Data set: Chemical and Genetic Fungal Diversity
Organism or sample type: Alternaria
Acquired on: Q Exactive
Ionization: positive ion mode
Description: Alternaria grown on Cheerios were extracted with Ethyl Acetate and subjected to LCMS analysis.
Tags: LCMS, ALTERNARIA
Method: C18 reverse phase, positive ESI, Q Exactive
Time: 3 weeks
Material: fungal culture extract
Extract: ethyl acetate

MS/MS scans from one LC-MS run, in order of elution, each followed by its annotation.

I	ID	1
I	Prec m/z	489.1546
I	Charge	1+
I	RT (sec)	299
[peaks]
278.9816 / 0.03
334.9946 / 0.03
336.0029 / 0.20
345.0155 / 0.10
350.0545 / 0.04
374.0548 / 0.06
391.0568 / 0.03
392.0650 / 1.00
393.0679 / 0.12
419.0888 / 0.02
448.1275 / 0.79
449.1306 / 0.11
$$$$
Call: No confident match or formula.

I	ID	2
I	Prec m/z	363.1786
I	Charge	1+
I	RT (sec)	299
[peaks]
119.0852 / 0.14 = C9H11+
121.1009 / 0.17 = C9H13+
123.0437 / 1.00 = C7H7O2+
133.1009 / 0.13 = C10H13+
145.1008 / 0.14 = C11H13+
147.1164 / 0.12 = C11H15+
154.0859 / 0.24
156.1015 / 0.11
161.0957 / 0.36 = C11H13O+
163.1113 / 0.33 = C11H15O+
175.1113 / 0.14 = C12H15O+
179.1062 / 0.25 = C11H15O2+
181.1219 / 0.26 = C11H17O2+
187.1478 / 0.11 = C14H19+
221.1335 / 0.13
225.1269 / 0.25 = C16H17O+
239.1425 / 0.29 = C17H19O+
243.1374 / 0.19 = C16H19O2+
249.1265 / 0.16 = C18H17O+
257.1531 / 0.44 = C17H21O2+
267.1374 / 0.45 = C18H19O2+ loss of C2H8O4
285.1478 / 0.70 = C18H21O3+ loss of C2H6O3
303.1585 / 0.52 = C18H23O4+ loss of C2H4O2
321.1795 / 0.88
327.1938 / 0.11
345.1686 / 0.11 = C20H25O5+ loss of H2O
345.2060 / 0.12
363.1811 / 0.30 = C20H27O6+ (precursor)
$$$$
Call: Ion C20H27O6+, likely [M+H]+ of C20H26O6; structure open.

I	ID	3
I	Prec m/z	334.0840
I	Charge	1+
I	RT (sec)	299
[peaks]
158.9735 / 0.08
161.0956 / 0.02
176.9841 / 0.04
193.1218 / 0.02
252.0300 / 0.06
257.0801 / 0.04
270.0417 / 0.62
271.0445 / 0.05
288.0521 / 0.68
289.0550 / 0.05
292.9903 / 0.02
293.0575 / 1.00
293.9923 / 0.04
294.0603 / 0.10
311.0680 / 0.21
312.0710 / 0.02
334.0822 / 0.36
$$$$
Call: Unknown.

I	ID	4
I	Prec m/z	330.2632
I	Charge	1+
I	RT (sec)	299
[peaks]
69.0698 / 0.07 = C5H9+
74.0235 / 0.08 = C2H4NO2+
81.0697 / 0.10 = C6H9+
85.1010 / 0.14 = C6H13+
95.0489 / 0.11 = C6H7O+
95.0853 / 0.12 = C7H11+
107.0853 / 0.08 = C8H11+
109.1010 / 0.15 = C8H13+
113.0958 / 0.19 = C7H13O+
119.0853 / 0.10 = C9H11+
121.1009 / 0.13 = C9H13+
123.0437 / 0.11 = C7H7O2+
133.1009 / 0.11 = C10H13+
141.0543 / 0.08 = C7H9O3+
145.1008 / 0.07 = C11H13+
147.1164 / 0.09 = C11H15+
189.1634 / 0.11
243.0647 / 0.09
266.2473 / 1.00 = C17H32NO+ loss of CH2O2 + H2O
267.2509 / 0.10
271.0593 / 0.13
273.1480 / 0.06
284.2577 / 0.84 = C17H34NO2+ loss of CH2O2
285.2611 / 0.08
288.0860 / 0.45
311.1997 / 0.07
312.2525 / 0.26 = C18H34NO3+ loss of H2O
330.2626 / 0.95 = C18H36NO4+ (precursor)
$$$$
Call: Ion C18H36NO4+, likely [M+H]+ of C18H35NO4; structure open.
Ranked candidates for C18H35NO4 [M+H]+: 2-aminooctadecanedioic acid, NC(CCCCCCCCCCCCCCCC(=O)O)C(=O)O (19%); other (81%)

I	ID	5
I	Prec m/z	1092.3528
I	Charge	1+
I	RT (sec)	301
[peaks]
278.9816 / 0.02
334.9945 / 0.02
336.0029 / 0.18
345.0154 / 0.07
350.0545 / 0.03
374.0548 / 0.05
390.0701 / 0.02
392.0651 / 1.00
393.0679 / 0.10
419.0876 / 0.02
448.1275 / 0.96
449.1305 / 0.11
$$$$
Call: Unassigned.

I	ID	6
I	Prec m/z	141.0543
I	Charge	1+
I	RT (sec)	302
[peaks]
55.0180 / 0.11 = C3H3O+ loss of C4H6O2
67.0542 / 0.04 = C5H7+ loss of C2H2O3
70.0651 / 0.01
71.0491 / 0.01 = C4H7O+ loss of C3H2O2
72.0442 / 0.03
74.0599 / 0.01
81.0332 / 0.01 = C5H5O+ loss of C2H4O2
81.0699 / 0.02
83.0126 / 0.01
83.0488 / 0.01
84.0807 / 0.01
85.0284 / 0.01
95.0490 / 0.16 = C6H7O+ loss of CH2O2
95.0854 / 0.03
96.0442 / 0.03
96.0523 / 0.01
97.0282 / 0.08 = C5H5O2+ loss of C2H4O
97.0645 / 0.03 = C6H9O+ loss of CO2
100.0391 / 0.14
112.0868 / 0.01
114.0546 / 0.01
114.0909 / 0.01
115.0388 / 0.12 = C5H7O3+ loss of C2H2
123.0312 / 0.01
123.0436 / 0.08 = C7H7O2+ loss of H2O
124.0392 / 0.05
125.0232 / 0.06 = C6H5O3+ loss of CH4
141.0544 / 1.00 = C7H9O3+ (precursor)
$$$$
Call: Ion C7H9O3+, likely [M+H]+ of C7H8O3; structure open.

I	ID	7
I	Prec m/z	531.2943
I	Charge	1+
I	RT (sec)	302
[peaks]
55.0181 / 0.12 = C3H3O+
67.0542 / 0.23 = C5H7+
85.0646 / 0.57 = C5H9O+
95.0489 / 0.28 = C6H7O+
97.0646 / 0.18 = C6H9O+
105.0697 / 0.16 = C8H9+
109.0646 / 0.19 = C7H9O+
113.0595 / 0.62 = C6H9O2+
121.0645 / 0.24 = C8H9O+
123.0802 / 0.29 = C8H11O+
145.1009 / 0.15 = C11H13+
171.1162 / 0.11 = C13H15+
173.1320 / 0.11 = C13H17+
179.1061 / 0.12 = C11H15O2+
229.1580 / 0.11 = C16H21O+
249.1633 / 0.13 = C19H21+
267.1738 / 0.64 = C19H23O+
285.1843 / 0.17 = C19H25O2+
297.2204 / 0.59 = C21H29O+
299.1747 / 0.44
351.2308 / 0.23 = C24H31O2+
391.2618 / 0.22 = C27H35O2+
409.2725 / 0.75 = C27H37O3+
427.2827 / 0.13 = C27H39O4+
455.2418 / 0.38 = C27H35O6+ loss of C3H8O2
513.2841 / 0.69 = C30H41O7+ loss of H2O
514.2868 / 0.11
531.2924 / 1.00 = C30H43O8+ (precursor)
$$$$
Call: Composition C30H43O8+; not identified further.

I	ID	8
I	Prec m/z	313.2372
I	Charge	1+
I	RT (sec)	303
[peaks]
67.0543 / 0.16 = C5H7+
69.0698 / 0.09 = C5H9+
71.0855 / 0.32 = C5H11+
81.0698 / 0.20 = C6H9+
83.0854 / 0.11 = C6H11+
93.0698 / 0.14 = C7H9+
95.0854 / 0.19 = C7H11+
97.1011 / 0.13 = C7H13+
99.0803 / 0.43 = C6H11O+
107.0854 / 0.17 = C8H11+
109.1010 / 0.17 = C8H13+
121.1009 / 0.12 = C9H13+
125.0958 / 0.10 = C8H13O+
127.1115 / 0.12 = C8H15O+
133.1009 / 0.12 = C10H13+
135.1166 / 0.18 = C10H15+
141.1272 / 0.49
145.1010 / 0.10 = C11H13+
151.1114 / 0.12 = C10H15O+
161.1322 / 0.12 = C12H17+
163.1114 / 0.15 = C11H15O+
169.1220 / 0.27 = C10H17O2+
189.1117 / 0.09
259.2056 / 0.09 = C18H27O+ loss of 3 H2O
277.2157 / 0.64 = C18H29O2+ loss of 2 H2O
295.2265 / 1.00 = C18H31O3+ loss of H2O
296.0912 / 0.12
296.2298 / 0.11
$$$$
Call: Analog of FA 18:2;O; mass difference +15.9949, +O. 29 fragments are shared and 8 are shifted. Ion C18H33O4+, neutral C18H32O4. Likely change: an extra oxygen (hydroxylated or oxidized form). The link is tentative.

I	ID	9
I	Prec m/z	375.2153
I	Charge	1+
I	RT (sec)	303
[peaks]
69.0698 / 0.18 = C5H9+
81.0697 / 0.18 = C6H9+
93.0697 / 0.08 = C7H9+
95.0853 / 0.17 = C7H11+
97.0646 / 0.23 = C6H9O+
107.0853 / 0.12 = C8H11+
109.1010 / 0.20 = C8H13+
121.1010 / 0.10 = C9H13+
123.0438 / 0.32 = C7H7O2+
133.1009 / 0.09 = C10H13+
135.1165 / 0.13 = C10H15+
149.0231 / 0.12 = C8H5O3+
149.0594 / 0.09 = C9H9O2+
151.0386 / 0.27 = C8H7O3+
163.0750 / 0.12 = C10H11O2+
165.0543 / 0.07 = C9H9O3+
167.0335 / 0.27 = C8H7O4+
177.0906 / 0.16 = C11H13O2+
191.1063 / 0.12 = C12H15O2+
207.1488 / 0.27
217.0855 / 0.09 = C13H13O3+
219.1011 / 0.29 = C13H15O3+
241.1218 / 0.08 = C16H17O2+
339.1944 / 0.21 = C22H27O3+ loss of 2 H2O
357.2051 / 1.00 = C22H29O4+ loss of H2O
358.0359 / 0.08
358.2080 / 0.16
375.2126 / 0.14 = C22H31O5+ (precursor)
$$$$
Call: Composition C22H31O5+; not identified further.

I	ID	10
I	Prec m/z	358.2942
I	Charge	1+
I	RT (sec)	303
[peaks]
62.0601 / 1.00 = C2H8NO+
67.0542 / 0.19 = C5H7+
69.0698 / 0.11 = C5H9+
81.0697 / 0.35 = C6H9+
93.0697 / 0.13 = C7H9+
95.0853 / 0.36 = C7H11+
107.0853 / 0.14 = C8H11+
109.0646 / 0.08 = C7H9O+
109.1010 / 0.33 = C8H13+
119.0852 / 0.12 = C9H11+
121.1010 / 0.14 = C9H13+
123.0437 / 0.13 = C7H7O2+
123.1167 / 0.08 = C9H15+
133.1008 / 0.11 = C10H13+
135.1165 / 0.14 = C10H15+
145.1009 / 0.16 = C11H13+
147.1165 / 0.13 = C11H15+
162.1272 / 0.29 = C11H16N+
167.0335 / 0.13
187.1478 / 0.16 = C14H19+
189.1633 / 0.10 = C14H21+
261.2207 / 0.08 = C18H29O+ loss of C2H11NO3
272.0800 / 0.25
279.2307 / 0.09 = C18H31O2+ loss of C2H9NO2
309.1840 / 0.10
322.2732 / 0.73 = C20H36NO2+ loss of 2 H2O
327.1943 / 0.08
340.2836 / 0.23 = C20H38NO3+ loss of H2O
$$$$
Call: Composition C20H40NO4+; not identified further.

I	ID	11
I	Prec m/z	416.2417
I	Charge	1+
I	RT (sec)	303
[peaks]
58.0653 / 0.21 = C3H8N+
81.0698 / 0.15 = C6H9+
84.0442 / 0.40 = C4H6NO+
102.0549 / 0.29 = C4H8NO2+
105.0697 / 0.24 = C8H9+
135.0438 / 0.20 = C8H7O2+
144.0653 / 0.16 = C6H10NO3+
152.0339 / 0.66 = C7H6NO3+
157.1010 / 0.15 = C12H13+
159.1165 / 0.25 = C12H15+
161.1321 / 0.22 = C12H17+
166.0859 / 0.31 = C9H12NO2+
170.0445 / 0.26 = C7H8NO4+
173.1322 / 0.43 = C13H17+
188.0551 / 1.00 = C7H10NO5+
192.1015 / 0.15 = C11H14NO2+
199.1478 / 0.18 = C15H19+
201.1634 / 0.28 = C15H21+
210.1121 / 0.66 = C11H16NO3+
213.1636 / 0.22 = C16H21+
227.1788 / 0.25 = C17H23+
229.1947 / 0.39 = C17H25+
237.1634 / 0.17 = C18H21+
326.2107 / 0.15 = C21H28NO2+ loss of C3H6O3
336.1953 / 0.26 = C22H26NO2+ loss of C2H8O3
370.2371 / 0.60 = C23H32NO3+ loss of CH2O2
380.2199 / 0.42
398.2322 / 0.57 = C24H32NO4+ loss of H2O
$$$$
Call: Ion C24H34NO5+, likely [M+H]+ of C24H33NO5; structure open.

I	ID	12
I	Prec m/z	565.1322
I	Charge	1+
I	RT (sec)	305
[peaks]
243.0647 / 0.23 = C14H11O4+
244.0682 / 0.04
259.0595 / 0.03
271.0596 / 0.10 = C15H11O5+
272.0666 / 0.09
273.0742 / 0.03
442.1032 / 0.02
455.1113 / 0.06 = C27H19O7+
457.1295 / 0.03
470.0984 / 0.07
473.1241 / 0.02
483.1061 / 0.06 = C28H19O8+ loss of CH6O4
485.1220 / 1.00 = C28H21O8+ loss of CH4O4
486.1272 / 0.15
487.1012 / 0.03
501.1172 / 0.06 = C28H21O9+ loss of CH2O2 + H2O
505.1044 / 0.02
511.1006 / 0.03
529.1119 / 0.40 = C29H21O10+ loss of 2 H2O
530.1148 / 0.07
547.3596 / 0.06
550.1001 / 0.03
565.1254 / 0.13
$$$$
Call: Ion C29H25O12+, likely [M+H]+ of C29H24O12; structure open.
Ranked candidates for C29H24O12 [M+H]+: COc1cc(O)c(C(=O)O)c(-c2c(C)cc(O)c(O)c2-c2c(O)c(O)cc(C)c2-c2cc(O)cc(O)c2C(=O)O)c1 (in silico) (13%); other (87%)

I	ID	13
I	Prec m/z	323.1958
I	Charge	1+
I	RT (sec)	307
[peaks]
62.0601 / 0.02
97.0282 / 0.03
138.0911 / 0.10 = C8H12NO+
139.0751 / 0.02
150.0910 / 0.05 = C9H12NO+
156.1016 / 0.73 = C8H14NO2+
157.1052 / 0.03
168.1015 / 0.09 = C9H14NO2+
240.9662 / 0.03
287.1749 / 0.31 = C17H23N2O2+ loss of 2 H2O
288.1785 / 0.03
305.1853 / 0.23 = C17H25N2O3+ loss of H2O
306.1890 / 0.03
323.1957 / 1.00 = C17H27N2O4+ (precursor)
$$$$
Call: Ion formula probably C17H27N2O4+.

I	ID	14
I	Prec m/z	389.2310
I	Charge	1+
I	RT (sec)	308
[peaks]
81.0698 / 0.30 = C6H9+
95.0490 / 0.26 = C6H7O+
95.0854 / 0.25 = C7H11+
105.0697 / 0.23 = C8H9+
107.0854 / 0.33 = C8H11+
109.1010 / 0.44 = C8H13+
119.0854 / 0.59 = C9H11+
121.1010 / 0.16 = C9H13+
123.0438 / 0.35 = C7H7O2+
133.1010 / 0.50 = C10H13+
141.0544 / 0.19 = C7H9O3+
145.1009 / 0.16 = C11H13+
147.1165 / 0.41 = C11H15+
189.1635 / 0.55 = C14H21+
241.1220 / 0.26 = C16H17O2+
249.1846 / 1.00 = C16H25O2+
293.1897 / 0.19 = C21H25O+ loss of C2H8O4
311.1997 / 0.30 = C21H27O2+ loss of C2H6O3
312.0319 / 0.33
329.2098 / 0.24 = C21H29O3+ loss of C2H4O2
334.0081 / 0.24
343.0207 / 0.14
349.0472 / 0.20
358.0372 / 0.52
371.2209 / 0.31 = C23H31O4+ loss of H2O
372.0530 / 0.72
376.0478 / 0.43
389.2323 / 0.97 = C23H33O5+ (precursor)
$$$$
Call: Composition C23H33O5+; not identified further.

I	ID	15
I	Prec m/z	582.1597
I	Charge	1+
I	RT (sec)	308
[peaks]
243.0647 / 0.20 = C14H11O4+
259.0594 / 0.02
271.0597 / 0.09 = C15H11O5+
272.0669 / 0.08
273.0751 / 0.03
455.1111 / 0.06 = C27H19O7+
457.1282 / 0.03
470.0987 / 0.04
483.1068 / 0.06 = C28H19O8+ loss of CH9NO4
485.1219 / 1.00 = C28H21O8+ loss of CH7NO4
486.1274 / 0.15
487.1011 / 0.03
501.1165 / 0.05 = C28H21O9+ loss of CH7NO3
511.1023 / 0.03
529.1120 / 0.56 = C29H21O10+ loss of 2 H2O + NH3
530.1151 / 0.09
547.1234 / 0.02
$$$$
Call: Ion C29H28NO12+, likely [M+NH4]+ of C29H24O12; structure open.

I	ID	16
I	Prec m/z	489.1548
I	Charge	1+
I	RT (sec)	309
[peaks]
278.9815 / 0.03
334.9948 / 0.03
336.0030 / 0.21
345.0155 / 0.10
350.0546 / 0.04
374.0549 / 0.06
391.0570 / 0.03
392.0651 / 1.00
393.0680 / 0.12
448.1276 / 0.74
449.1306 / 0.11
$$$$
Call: No confident match or formula.

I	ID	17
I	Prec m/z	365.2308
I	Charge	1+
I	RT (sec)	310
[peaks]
81.0698 / 0.12 = C6H9+
95.0489 / 0.17 = C6H7O+
95.0854 / 0.11 = C7H11+
105.0697 / 0.12 = C8H9+
107.0853 / 0.11 = C8H11+
109.1010 / 0.22 = C8H13+
119.0853 / 0.21 = C9H11+
121.1009 / 0.38 = C9H13+
123.0438 / 0.29 = C7H7O2+
133.1009 / 0.12 = C10H13+
141.0543 / 0.24 = C7H9O3+
145.1009 / 0.16 = C11H13+
147.1165 / 0.26 = C11H15+
168.1014 / 0.10
187.1478 / 0.16 = C14H19+
189.1634 / 0.61 = C14H21+
198.1122 / 0.48
207.1738 / 0.10 = C14H23O+
221.1166 / 0.17 = C13H17O3+
225.1271 / 0.11
243.1375 / 0.16
249.1462 / 0.10
311.1999 / 0.25 = C21H27O2+ loss of 3 H2O
329.2103 / 0.85 = C21H29O3+ loss of 2 H2O
330.2134 / 0.10
347.2208 / 1.00 = C21H31O4+ loss of H2O
348.2240 / 0.14
365.2333 / 0.39 = C21H33O5+ (precursor)
$$$$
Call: Composition C21H33O5+; not identified further.

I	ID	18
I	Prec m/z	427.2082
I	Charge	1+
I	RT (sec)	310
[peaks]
67.0542 / 0.02
85.0646 / 0.07 = C5H9O+
95.0854 / 0.03 = C7H11+
107.0854 / 0.03 = C8H11+
113.0595 / 0.05 = C6H9O2+
123.0802 / 0.03 = C8H11O+
145.1010 / 0.03 = C11H13+
163.0361 / 0.03 = C7H8NaO3+
168.1014 / 0.03
227.1407 / 0.05 = C14H20NaO+
229.1580 / 0.06 = C16H21O+
249.1633 / 0.03 = C19H21+
259.0598 / 0.05 = C14H11O5+
267.1737 / 0.21 = C19H23O+
285.1843 / 0.04 = C19H25O2+
287.1611 / 0.62 = C16H24NaO3+
288.1645 / 0.07
297.2206 / 0.04 = C21H29O+
313.2157 / 0.03 = C21H29O2+
351.2310 / 0.03
367.1871 / 0.07 = C21H28NaO4+ loss of C2H4O2
387.2134 / 0.06
391.2619 / 0.07
409.1965 / 0.04 = C23H30NaO5+ loss of H2O
409.2707 / 0.22
410.1003 / 0.05
410.2750 / 0.03
427.2062 / 1.00 = C23H32NaO6+ (precursor)
$$$$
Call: Ion C23H32NaO6+, likely [M+Na]+ of C23H32O6; structure open.

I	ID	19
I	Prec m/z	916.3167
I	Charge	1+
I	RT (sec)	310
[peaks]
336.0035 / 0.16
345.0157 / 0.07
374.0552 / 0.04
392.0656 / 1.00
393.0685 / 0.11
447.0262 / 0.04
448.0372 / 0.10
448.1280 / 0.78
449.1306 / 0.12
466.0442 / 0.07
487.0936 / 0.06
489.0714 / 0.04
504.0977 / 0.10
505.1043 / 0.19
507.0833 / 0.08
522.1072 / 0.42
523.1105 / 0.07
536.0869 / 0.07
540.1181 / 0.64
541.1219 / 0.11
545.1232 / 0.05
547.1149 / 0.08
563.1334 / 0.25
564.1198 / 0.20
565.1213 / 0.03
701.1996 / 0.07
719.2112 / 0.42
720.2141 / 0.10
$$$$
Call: Unknown.

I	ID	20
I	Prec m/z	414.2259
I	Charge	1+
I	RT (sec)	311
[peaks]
58.0653 / 0.09 = C3H8N+
105.0697 / 0.66 = C8H9+
118.0860 / 0.23 = C5H12NO2+
119.0852 / 0.08 = C9H11+
121.0646 / 0.31 = C8H9O+
136.0756 / 0.13 = C8H10NO+
147.0801 / 0.09 = C10H11O+
148.0753 / 0.19 = C9H10NO+
161.1322 / 0.76 = C12H17+
162.0546 / 0.54 = C9H8NO2+
164.0702 / 0.75 = C9H10NO2+
182.0809 / 0.07 = C9H12NO3+
188.0550 / 0.10 = C7H10NO5+
190.0859 / 0.76 = C11H12NO2+
191.0700 / 0.08 = C11H11O3+
208.0965 / 0.63 = C11H14NO3+
253.1947 / 0.09 = C19H25+
271.2049 / 0.11 = C19H27O+
282.1846 / 1.00 = C19H24NO+
283.1906 / 0.11
284.1641 / 0.11 = C18H22NO2+
296.2003 / 0.34 = C20H26NO+
324.1950 / 0.98 = C21H26NO2+ loss of C3H6O3
325.2008 / 0.13
352.1899 / 0.32 = C22H26NO3+ loss of C2H6O2
378.2056 / 0.09 = C24H28NO3+ loss of 2 H2O
396.2169 / 0.14 = C24H30NO4+ loss of H2O
414.2274 / 0.32 = C24H32NO5+ (precursor)
$$$$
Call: Ion C24H32NO5+, likely [M+H]+ of C24H31NO5; structure open.

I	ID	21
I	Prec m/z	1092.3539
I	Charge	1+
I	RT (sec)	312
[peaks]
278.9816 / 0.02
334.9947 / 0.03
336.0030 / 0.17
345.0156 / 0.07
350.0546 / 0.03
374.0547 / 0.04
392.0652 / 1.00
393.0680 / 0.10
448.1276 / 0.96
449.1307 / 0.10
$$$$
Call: Unassigned.

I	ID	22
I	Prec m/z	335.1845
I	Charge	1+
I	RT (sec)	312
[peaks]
95.0489 / 0.17 = C6H7O+
119.0853 / 0.14 = C9H11+
121.1009 / 0.40 = C9H13+
123.0438 / 0.45 = C7H7O2+
133.1009 / 0.14 = C10H13+
135.1165 / 0.09 = C10H15+
141.0543 / 0.19 = C7H9O3+
145.1008 / 0.22 = C11H13+
161.0957 / 0.26 = C11H13O+
163.1113 / 0.87 = C11H15O+
175.1113 / 0.18 = C12H15O+
193.1220 / 0.17 = C12H17O2+
195.1375 / 0.65 = C12H19O2+
207.1375 / 0.18 = C13H19O2+
221.1321 / 0.10 = C17H17+
223.1115 / 0.07 = C16H15O+
225.1268 / 0.21 = C16H17O+
239.1425 / 0.23 = C17H19O+ loss of C2H8O4
243.1373 / 0.13 = C16H19O2+ loss of C3H8O3
249.1267 / 0.21 = C18H17O+ loss of CH10O4
257.1530 / 0.22 = C17H21O2+ loss of C2H6O3
267.1374 / 0.60 = C18H19O2+ loss of CH8O3
268.1411 / 0.07
285.1478 / 0.44 = C18H21O3+ loss of CH6O2
299.1632 / 0.22 = C19H23O3+ loss of 2 H2O
303.1582 / 0.28 = C18H23O4+ loss of CH4O
317.1739 / 0.37 = C19H25O4+ loss of H2O
335.1843 / 1.00 = C19H27O5+ (precursor)
$$$$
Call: Composition C19H27O5+; not identified further.
